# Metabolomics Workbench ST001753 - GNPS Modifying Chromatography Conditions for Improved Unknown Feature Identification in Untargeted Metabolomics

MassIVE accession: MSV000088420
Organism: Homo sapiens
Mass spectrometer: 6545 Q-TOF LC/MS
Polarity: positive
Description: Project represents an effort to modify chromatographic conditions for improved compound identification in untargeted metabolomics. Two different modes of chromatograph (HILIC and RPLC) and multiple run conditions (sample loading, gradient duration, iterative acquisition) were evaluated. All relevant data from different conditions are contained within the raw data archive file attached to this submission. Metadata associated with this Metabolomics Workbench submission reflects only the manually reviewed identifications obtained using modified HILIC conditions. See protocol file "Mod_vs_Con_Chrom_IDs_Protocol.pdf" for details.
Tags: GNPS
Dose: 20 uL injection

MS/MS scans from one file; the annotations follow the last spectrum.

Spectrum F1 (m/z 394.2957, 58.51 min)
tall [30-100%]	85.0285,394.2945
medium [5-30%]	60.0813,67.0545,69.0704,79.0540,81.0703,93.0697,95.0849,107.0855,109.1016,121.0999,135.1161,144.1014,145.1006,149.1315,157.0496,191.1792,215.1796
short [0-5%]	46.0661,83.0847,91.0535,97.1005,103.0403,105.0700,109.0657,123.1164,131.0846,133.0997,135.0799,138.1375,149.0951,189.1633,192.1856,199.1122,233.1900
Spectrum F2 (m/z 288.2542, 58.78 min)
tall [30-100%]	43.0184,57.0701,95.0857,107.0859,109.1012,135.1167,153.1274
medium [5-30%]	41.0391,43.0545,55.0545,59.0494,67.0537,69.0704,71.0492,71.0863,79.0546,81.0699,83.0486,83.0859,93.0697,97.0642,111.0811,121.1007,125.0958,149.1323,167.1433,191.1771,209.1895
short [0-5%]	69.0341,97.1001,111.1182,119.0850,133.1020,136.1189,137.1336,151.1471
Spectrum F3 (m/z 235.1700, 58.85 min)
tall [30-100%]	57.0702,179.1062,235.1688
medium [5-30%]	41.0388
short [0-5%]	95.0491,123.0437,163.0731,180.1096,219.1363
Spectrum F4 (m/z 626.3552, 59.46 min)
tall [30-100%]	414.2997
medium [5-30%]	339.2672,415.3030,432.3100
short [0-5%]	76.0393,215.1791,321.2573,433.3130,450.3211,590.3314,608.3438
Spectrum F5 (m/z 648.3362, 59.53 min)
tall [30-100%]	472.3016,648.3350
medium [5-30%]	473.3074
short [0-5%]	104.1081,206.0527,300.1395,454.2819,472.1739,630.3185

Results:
F1 (394.2957): Ion formula C23H40NO4+; adduct and structure open. Likely class: Fatty Acyls.
Peak formulas, by exact mass: 394.2945 = precursor; 215.1796 = C16H23+; 191.1792 = C14H23+; 157.0496 = C7H9O4+; 149.1315 = C11H17+; 145.1006 = C11H13+; 144.1014 = C7H14NO2+; 135.1161 = C10H15+; 123.1164 = C9H15+; 109.1016 = C8H13+; 107.0855 = C8H11+; 95.0849 = C7H11+; 93.0697 = C7H9+; 85.0285 = C4H5O2+; 81.0703 = C6H9+; 79.0540 = C6H7+; 69.0704 = C5H9+; 67.0545 = C5H7+; 60.0813 = C3H10N+
F2 (288.2542): Ion C16H34NO3+, likely [M+NH4]+ of C16H30O3; structure open.
Chance of each structure for C16H30O3 [M+NH4]+: 0.18 7-(2-hydroxyethoxy)-2,4,7,9-tetramethyldec-5-yn-4-ol, CC(C)CC(C)(O)C#CC(C)(CC(C)C)OCCO; 0.82 not listed
Peak formulas, by exact mass: 209.1895 = C14H25O+; 153.1274 = C10H17O+; 151.1471 = C11H19+; 149.1323 = C11H17+; 135.1167 = C10H15+; 125.0958 = C8H13O+; 121.1007 = C9H13+; 119.0850 = C9H11+; 111.0811 = C7H11O+; 109.1012 = C8H13+; 107.0859 = C8H11+; 97.0642 = C6H9O+; 95.0857 = C7H11+; 93.0697 = C7H9+; 83.0859 = C6H11+; 83.0486 = C5H7O+; 81.0699 = C6H9+; 79.0546 = C6H7+; 71.0863 = C5H11+; 71.0492 = C4H7O+; 69.0704 = C5H9+; 69.0341 = C4H5O+; 67.0537 = C5H7+; 59.0494 = C3H7O+; 57.0701 = C4H9+; 55.0545 = C4H7+; 43.0545 = C3H7+; 43.0184 = C2H3O+; 41.0391 = C3H5+
F3 (235.1700): C15H22O2, seen as [M+H]+. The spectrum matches 3,5-Ditert-butyl-4-hydroxybenzaldehyde, CC(C)(C)c1cc(C=O)cc(C(C)(C)C)c1O (MSI level 2). The spectrum does not separate it from Petasol (C=C(C)C1CC2(C)C(=CC1=O)CCC(O)C2C).
Peak formulas, by exact mass: 235.1688 = precursor; 179.1062 = C11H15O2+; 123.0437 = C7H7O2+; 95.0491 = C6H7O+; 57.0702 = C4H9+
F4 (626.3552): Ion C32H52NO11+, likely [M+H]+ of C32H51NO11; structure open. Likely class: Steroids and steroid derivatives.
Chance of each structure for C32H51NO11 [M+H]+: 0.17 CC(CCC(=O)NCC(=O)O)C1CCC2C3CCC4CC(OC5OC(C(=O)O)C(O)C(O)C5O)CCC4(C)C3CC(O)C12C (in silico); 0.15 Glycochenodeoxycholic acid 3-glucuronide, CC(CCC(=O)NCC(=O)O)C1CCC2C3C(O)CC4CC(OC5OC(C(=O)O)C(O)C(O)C5O)CCC4(C)C3CCC12C; 0.68 not listed
Peak formulas, by exact mass: 450.3211 = C26H44NO5+; 432.3100 = C26H42NO4+; 414.2997 = C26H40NO3+; 339.2672 = C24H35O+
F5 (648.3362): Ion C32H51NNaO11+, likely [M+Na]+ of C32H51NO11; structure open. Likely class: Steroids and steroid derivatives.
Chance of each structure for C32H51NO11 [M+Na]+: 0.14 Glycochenodeoxycholic acid 3-glucuronide, CC(CCC(=O)NCC(=O)O)C1CCC2C3C(O)CC4CC(OC5OC(C(=O)O)C(O)C(O)C5O)CCC4(C)C3CCC12C; 0.10 CC(CCC(=O)NCC(=O)O)C1CCC2C3CCC4CC(OC5OC(C(=O)O)C(O)C(O)C5O)CCC4(C)C3CC(O)C12C (in silico); 0.76 not listed
Peak formulas, by exact mass: 648.3350 = precursor; 472.3016 = C26H43NNaO5+
